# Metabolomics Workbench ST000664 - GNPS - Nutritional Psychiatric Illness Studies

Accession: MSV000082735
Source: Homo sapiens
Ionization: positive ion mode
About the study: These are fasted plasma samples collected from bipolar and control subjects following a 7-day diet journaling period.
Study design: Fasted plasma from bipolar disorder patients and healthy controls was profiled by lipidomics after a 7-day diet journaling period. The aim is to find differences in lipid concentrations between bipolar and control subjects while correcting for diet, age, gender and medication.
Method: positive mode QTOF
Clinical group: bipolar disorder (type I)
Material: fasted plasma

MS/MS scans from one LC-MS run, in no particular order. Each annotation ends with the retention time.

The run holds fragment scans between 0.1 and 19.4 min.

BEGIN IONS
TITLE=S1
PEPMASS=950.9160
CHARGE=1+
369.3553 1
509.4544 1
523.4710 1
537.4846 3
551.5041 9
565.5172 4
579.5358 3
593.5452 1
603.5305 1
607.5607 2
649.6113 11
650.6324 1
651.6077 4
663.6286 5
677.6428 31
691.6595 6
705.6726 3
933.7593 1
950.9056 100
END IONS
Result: Tentative composition C60H120NO6+. RT 11.81 min.
Peak assignments: 950.9056 C60H120NO6+ (precursor); 705.6726 C46H89O4+; 691.6595 C45H87O4+; 677.6428 C44H85O4+; 663.6286 C43H83O4+; 649.6113 C42H81O4+; 579.5358 C37H71O4+; 565.5172 C36H69O4+; 551.5041 C35H67O4+

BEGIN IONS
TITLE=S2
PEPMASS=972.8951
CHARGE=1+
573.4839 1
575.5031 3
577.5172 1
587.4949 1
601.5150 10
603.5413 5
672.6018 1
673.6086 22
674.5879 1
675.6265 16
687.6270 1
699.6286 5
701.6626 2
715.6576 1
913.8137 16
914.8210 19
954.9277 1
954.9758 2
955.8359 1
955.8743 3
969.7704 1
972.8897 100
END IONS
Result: Formula only (level 4): ion C62H118NO6+; adduct uncertain. RT 11.32 min.
Peak assignments: 972.8897 C62H118NO6+ (precursor); 955.8743 C62H115O6+ (loss of NH3); 914.8210 C58H108NO6+ (loss of C4H10); 715.6576 C47H87O4+; 701.6626 C43H89O6+; 699.6286 C46H83O4+; 687.6270 C45H83O4+; 675.6265 C44H83O4+; 577.5172 C37H69O4+; 575.5031 C37H67O4+

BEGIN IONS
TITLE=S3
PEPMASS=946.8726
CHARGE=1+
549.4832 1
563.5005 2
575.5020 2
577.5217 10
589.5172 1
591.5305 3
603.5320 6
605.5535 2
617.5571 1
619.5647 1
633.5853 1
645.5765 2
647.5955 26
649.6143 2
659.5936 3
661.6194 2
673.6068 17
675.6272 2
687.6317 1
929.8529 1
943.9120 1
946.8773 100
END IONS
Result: [M+NH4]+ of C60H112O6. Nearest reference: TG 57:2; the fit is partial. RT 11.21 min.
Peak assignments: 946.8773 C60H116NO6+ (precursor); 647.5955 C42H79O4+; 603.5320 C39H71O4+; 577.5217 C37H69O4+

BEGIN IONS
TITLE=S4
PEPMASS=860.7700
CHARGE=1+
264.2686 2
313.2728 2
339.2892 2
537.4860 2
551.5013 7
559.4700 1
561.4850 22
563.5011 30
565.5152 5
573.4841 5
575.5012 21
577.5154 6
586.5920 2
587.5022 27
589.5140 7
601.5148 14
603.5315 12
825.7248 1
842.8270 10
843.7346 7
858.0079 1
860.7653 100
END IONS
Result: Level 4: C54H102NO6+. RT 10.39 min.
Peak assignments: 860.7653 C54H102NO6+ (precursor); 587.5022 C38H67O4+; 586.5920 C40H76NO+; 575.5012 C37H67O4+; 563.5011 C36H67O4+; 551.5013 C35H67O4+; 537.4860 C34H65O4+; 339.2892 C21H39O3+; 313.2728 C19H37O3+; 264.2686 C18H34N+

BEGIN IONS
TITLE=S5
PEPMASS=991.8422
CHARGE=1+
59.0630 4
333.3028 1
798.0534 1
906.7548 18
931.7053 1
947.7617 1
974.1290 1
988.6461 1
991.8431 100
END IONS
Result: Composition C63H111N2O6+; not identified further. This ion alone may not settle the call. RT 10.54 min.
Peak assignments: 991.8431 C63H111N2O6+ (precursor); 906.7548 C58H100NO6+ (loss of C5H11N)
